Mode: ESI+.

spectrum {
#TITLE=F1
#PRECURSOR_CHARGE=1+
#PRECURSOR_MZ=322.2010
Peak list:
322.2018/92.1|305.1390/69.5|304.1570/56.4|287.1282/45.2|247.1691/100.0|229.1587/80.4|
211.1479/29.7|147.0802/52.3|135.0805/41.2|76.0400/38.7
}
Ion formula C18H28NO4+; adduct and structure open. Elutes at 5.8 min.
Fragment ions: m/z 76.0400 C2H6NO2+ | m/z 135.0805 C9H11O+ loss of C9H17NO3 | m/z 147.0802 C10H11O+ loss of C8H17NO3 | m/z 211.1479 C16H19+ loss of C2H9NO4 | m/z 229.1587 C16H21O+ loss of C2H7NO3 | m/z 247.1691 C16H23O2+ loss of C2H5NO2 | m/z 322.2018 precursor

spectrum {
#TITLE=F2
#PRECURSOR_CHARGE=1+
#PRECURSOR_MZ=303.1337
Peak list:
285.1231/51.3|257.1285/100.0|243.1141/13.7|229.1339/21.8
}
Ion formula C16H19N2O4+; adduct and structure open. Elutes at 5.9 min.
Fragment ions: m/z 229.1339 C14H17N2O+ loss of C2H2O3 | m/z 243.1141 C14H15N2O2+ loss of C2H4O2 | m/z 257.1285 C15H17N2O2+ loss of CH2O2 | m/z 285.1231 C16H17N2O3+ loss of H2O

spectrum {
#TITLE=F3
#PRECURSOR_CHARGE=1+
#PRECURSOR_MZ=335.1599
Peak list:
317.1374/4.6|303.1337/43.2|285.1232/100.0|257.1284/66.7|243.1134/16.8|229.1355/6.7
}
C17H23N2O5+; most likely C17H22N2O5 as [M+H]+. No structure assigned. Elutes at 5.9 min.
Fragment ions: m/z 243.1134 C14H15N2O2+ loss of C3H8O3 | m/z 257.1284 C15H17N2O2+ loss of C2H6O3 | m/z 285.1232 C16H17N2O3+ loss of CH6O2 | m/z 303.1337 C16H19N2O4+ loss of CH4O

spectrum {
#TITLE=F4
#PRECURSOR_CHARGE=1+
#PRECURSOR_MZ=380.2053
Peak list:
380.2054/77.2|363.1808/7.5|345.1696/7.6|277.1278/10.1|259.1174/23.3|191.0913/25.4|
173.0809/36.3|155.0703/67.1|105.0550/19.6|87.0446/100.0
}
C20H30NO6+; most likely C20H26O6 as [M+NH4]+. No structure assigned. Elutes at 6.2 min.
Fragment ions: m/z 87.0446 C4H7O2+ | m/z 105.0550 C4H9O3+ | m/z 155.0703 C8H11O3+ | m/z 173.0809 C8H13O4+ | m/z 191.0913 C8H15O5+ loss of C12H15NO | m/z 259.1174 C12H19O6+ loss of C8H11N | m/z 345.1696 C20H25O5+ loss of H2O + NH3 | m/z 363.1808 C20H27O6+ loss of NH3 | m/z 380.2054 precursor

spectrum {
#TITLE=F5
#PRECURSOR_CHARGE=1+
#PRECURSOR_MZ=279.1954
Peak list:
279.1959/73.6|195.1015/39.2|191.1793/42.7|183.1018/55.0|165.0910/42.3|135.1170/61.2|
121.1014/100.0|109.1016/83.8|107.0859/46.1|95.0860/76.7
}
Ion formula C17H27O3+; adduct and structure open. Elutes at 6.2 min.
Fragment ions: m/z 95.0860 C7H11+ loss of C10H16O3 | m/z 107.0859 C8H11+ loss of C9H16O3 | m/z 109.1016 C8H13+ loss of C9H14O3 | m/z 121.1014 C9H13+ loss of C8H14O3 | m/z 135.1170 C10H15+ loss of C7H12O3 | m/z 165.0910 C10H13O2+ loss of C7H14O | m/z 183.1018 C10H15O3+ loss of C7H12 | m/z 191.1793 C14H23+ loss of C3H4O3 | m/z 195.1015 C11H15O3+ loss of C6H12 | m/z 279.1959 precursor

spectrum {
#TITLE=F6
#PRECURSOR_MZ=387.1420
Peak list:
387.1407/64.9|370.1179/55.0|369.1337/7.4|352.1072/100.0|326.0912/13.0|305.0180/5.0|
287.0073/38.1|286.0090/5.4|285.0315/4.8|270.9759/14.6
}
No annotation. Elutes at 6.3 min.

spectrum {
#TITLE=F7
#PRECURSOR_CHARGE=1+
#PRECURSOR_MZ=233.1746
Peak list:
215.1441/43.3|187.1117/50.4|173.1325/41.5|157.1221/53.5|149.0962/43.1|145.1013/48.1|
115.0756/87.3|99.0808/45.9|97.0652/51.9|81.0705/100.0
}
Ion formula C12H25O4+; adduct and structure open. Elutes at 6.3 min.
Fragment ions: m/z 81.0705 C6H9+ loss of C6H16O4 | m/z 97.0652 C6H9O+ loss of C6H16O3 | m/z 99.0808 C6H11O+ loss of C6H14O3 | m/z 115.0756 C6H11O2+ loss of C6H14O2 | m/z 145.1013 C11H13+ loss of CH12O4 | m/z 149.0962 C10H13O+ loss of C2H12O3 | m/z 157.1221 C9H17O2+ loss of C3H8O2

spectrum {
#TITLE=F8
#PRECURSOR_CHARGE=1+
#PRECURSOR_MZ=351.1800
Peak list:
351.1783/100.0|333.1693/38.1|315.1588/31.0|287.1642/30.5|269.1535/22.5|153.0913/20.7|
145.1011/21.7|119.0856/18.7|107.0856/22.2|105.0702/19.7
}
No annotation. Elutes at 6.3 min.

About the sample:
Source given for the study: environmental samples
MS platform: Q Exactive
Sample: setting: nearshore; extract: solid phase extraction (PPL), methanol elution; depth (m): 10; material: seawater dissolved organic matter; method: C18 reverse phase, Q Exactive
Dataset: DOM samples from Aruba 2019
